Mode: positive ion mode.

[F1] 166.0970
strong (>30%): 124.086 [C6H10N3+ (C2H2O lost)] 166.097 [precursor]
medium (5-30%): 83.060 [C4H7N2+ (C4H5NO lost)] 120.082 125.071 [C6H9N2O+ (C2H3N lost)] 125.088 127.051 138.096 148.074
ID: Ion C8H12N3O+, likely [M+H]+ of C8H11N3O; structure open. Retention 578 s.

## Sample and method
Organism listed for the study: Escherichia coli
MS platform: maXis 4G
Study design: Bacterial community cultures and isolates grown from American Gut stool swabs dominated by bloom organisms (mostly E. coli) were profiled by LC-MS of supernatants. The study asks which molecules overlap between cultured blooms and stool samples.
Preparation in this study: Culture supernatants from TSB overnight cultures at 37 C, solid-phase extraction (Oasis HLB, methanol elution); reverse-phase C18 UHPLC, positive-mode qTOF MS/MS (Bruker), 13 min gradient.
Material: culture supernatant
Medium: tryptic soy broth
Extract: solid-phase extraction, methanol eluate
Study: AMG Bloom Attack
